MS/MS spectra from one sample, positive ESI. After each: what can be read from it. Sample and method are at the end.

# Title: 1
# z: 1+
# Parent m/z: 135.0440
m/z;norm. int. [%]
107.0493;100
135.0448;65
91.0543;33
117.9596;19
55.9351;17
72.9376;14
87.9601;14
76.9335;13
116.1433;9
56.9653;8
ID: The ion is C8H7O2+. May be an in-source fragment. It comes off at 105 s.
Peak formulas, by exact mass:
m/z 91.0543 C7H7+ loss of CO2
m/z 107.0493 C7H7O+ loss of CO
m/z 135.0448 C8H7O2+ (precursor)

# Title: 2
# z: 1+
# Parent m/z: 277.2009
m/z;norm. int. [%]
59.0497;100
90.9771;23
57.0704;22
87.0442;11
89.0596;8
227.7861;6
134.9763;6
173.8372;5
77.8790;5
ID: Ion C14H29O5+, likely [M+H]+ of C14H28O5; structure open. It comes off at 149 s.
Peak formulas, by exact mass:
m/z 57.0704 C4H9+
m/z 59.0497 C3H7O+
m/z 87.0442 C4H7O2+
m/z 89.0596 C4H9O2+

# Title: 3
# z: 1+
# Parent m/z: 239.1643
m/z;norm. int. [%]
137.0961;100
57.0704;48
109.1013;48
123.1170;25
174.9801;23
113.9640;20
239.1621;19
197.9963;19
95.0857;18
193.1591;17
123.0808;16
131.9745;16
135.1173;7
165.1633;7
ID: The ion is C14H23O3+. It comes off at 152 s.
Peak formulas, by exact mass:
m/z 57.0704 C4H9+
m/z 95.0857 C7H11+
m/z 109.1013 C8H13+
m/z 123.0808 C8H11O+
m/z 123.1170 C9H15+
m/z 135.1173 C10H15+
m/z 137.0961 C9H13O+
m/z 165.1633 C12H21+ loss of C2H2O3
m/z 193.1591 C13H21O+ loss of CH2O2
m/z 239.1621 C14H23O3+ (precursor)
Candidates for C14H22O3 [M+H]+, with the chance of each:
CC(C)(C)C(=O)C12CCC(C)(C(=O)O1)C2(C)C 33%
something else 67%

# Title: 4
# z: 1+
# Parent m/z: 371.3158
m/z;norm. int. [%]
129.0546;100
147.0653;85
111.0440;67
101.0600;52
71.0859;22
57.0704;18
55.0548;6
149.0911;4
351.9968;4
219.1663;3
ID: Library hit: Di(2-ethylhexyl) adipate; C22H42O4; [M+H]+; C(C)CCC(CC)COC(=O)CCCCC(=O)OCC(CC)CCCC. Compound class: Lipids and lipid-like molecules / Fatty Acyls. It comes off at 177 s.
Peak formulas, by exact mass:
m/z 55.0548 C4H7+
m/z 57.0704 C4H9+ from *CCCC
m/z 71.0859 C5H11+
m/z 101.0600 C5H9O2+
m/z 111.0440 C6H7O2+
m/z 129.0546 C6H9O3+
m/z 147.0653 C6H11O4+

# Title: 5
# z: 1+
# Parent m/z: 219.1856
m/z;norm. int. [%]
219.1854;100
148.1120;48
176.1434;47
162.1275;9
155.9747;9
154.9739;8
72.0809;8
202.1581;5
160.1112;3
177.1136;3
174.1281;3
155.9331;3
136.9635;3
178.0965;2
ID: Ion C14H23N2+, likely [M+H]+ of C14H22N2; structure open. It comes off at 347 s.
Peak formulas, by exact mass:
m/z 72.0809 C4H10N+
m/z 148.1120 C10H14N+ loss of C4H9N
m/z 160.1112 C11H14N+ loss of C3H9N
m/z 162.1275 C11H16N+ loss of C3H7N
m/z 174.1281 C12H16N+ loss of C2H7N
m/z 176.1434 C12H18N+ loss of C2H5N
m/z 202.1581 C14H20N+ loss of NH3
m/z 219.1854 C14H23N2+ (precursor)

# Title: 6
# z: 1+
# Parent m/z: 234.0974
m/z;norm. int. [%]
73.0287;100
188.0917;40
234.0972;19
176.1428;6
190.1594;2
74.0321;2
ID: The ion is C9H16NO6+. Likely class: Carboxylic acids and derivatives. It comes off at 349 s.
Peak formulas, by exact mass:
m/z 73.0287 C3H5O2+
m/z 188.0917 C8H14NO4+ loss of CH2O2
m/z 234.0972 C9H16NO6+ (precursor)
Candidates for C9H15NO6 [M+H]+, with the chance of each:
2-[bis(2-formyloxyethyl)amino]ethyl formate, O=COCCN(CCOC=O)CCOC=O 42%
3-[bis(2-formyloxyethyl)amino]propanoic acid, O=COCCN(CCOC=O)CCC(=O)O 5%
3-[bis(2-carboxyethyl)amino]propanoic acid, O=C(O)CCN(CCC(=O)O)CCC(=O)O 4%
something else 49%

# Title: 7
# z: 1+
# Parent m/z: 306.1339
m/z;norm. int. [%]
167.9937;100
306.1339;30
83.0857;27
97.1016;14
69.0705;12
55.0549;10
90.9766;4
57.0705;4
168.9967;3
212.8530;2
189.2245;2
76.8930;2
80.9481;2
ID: Tentative composition C17H24NS2+. It comes off at 356 s.
Peak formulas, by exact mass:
m/z 55.0549 C4H7+
m/z 69.0705 C5H9+
m/z 83.0857 C6H11+
m/z 97.1016 C7H13+
m/z 167.9937 C7H6NS2+
m/z 306.1339 C17H24NS2+ (precursor)

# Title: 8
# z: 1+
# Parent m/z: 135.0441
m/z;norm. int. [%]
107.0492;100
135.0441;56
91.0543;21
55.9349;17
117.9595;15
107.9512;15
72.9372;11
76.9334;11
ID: The ion is C8H7O2+. It comes off at 585 s.
Peak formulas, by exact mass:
m/z 91.0543 C7H7+ loss of CO2
m/z 107.0492 C7H7O+ loss of CO
m/z 135.0441 C8H7O2+ (precursor)

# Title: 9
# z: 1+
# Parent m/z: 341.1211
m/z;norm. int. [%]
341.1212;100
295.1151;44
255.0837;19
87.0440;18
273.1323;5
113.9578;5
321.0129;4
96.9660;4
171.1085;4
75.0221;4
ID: Ion C14H22NaO8+, likely [M+Na]+ of C14H22O8; structure open. It comes off at 617 s.
Peak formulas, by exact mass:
m/z 87.0440 C4H7O2+
m/z 255.0837 C10H16NaO6+ loss of C4H6O2
m/z 273.1323 C13H21O6+ loss of CHNaO2
m/z 295.1151 C13H20NaO6+ loss of CH2O2
m/z 341.1212 C14H22NaO8+ (precursor)
Candidates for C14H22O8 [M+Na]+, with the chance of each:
O=COCCCOC(=O)CCCCC(=O)OCCCOC=O (in silico) 7%
CC(COC(=O)CCCCC(=O)OCC(C)OC=O)OC=O (in silico) 4%
something else 89%

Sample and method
Instrument: Q Exactive
This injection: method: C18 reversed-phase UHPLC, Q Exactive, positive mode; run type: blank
Data set: SEED - Rat Cecum
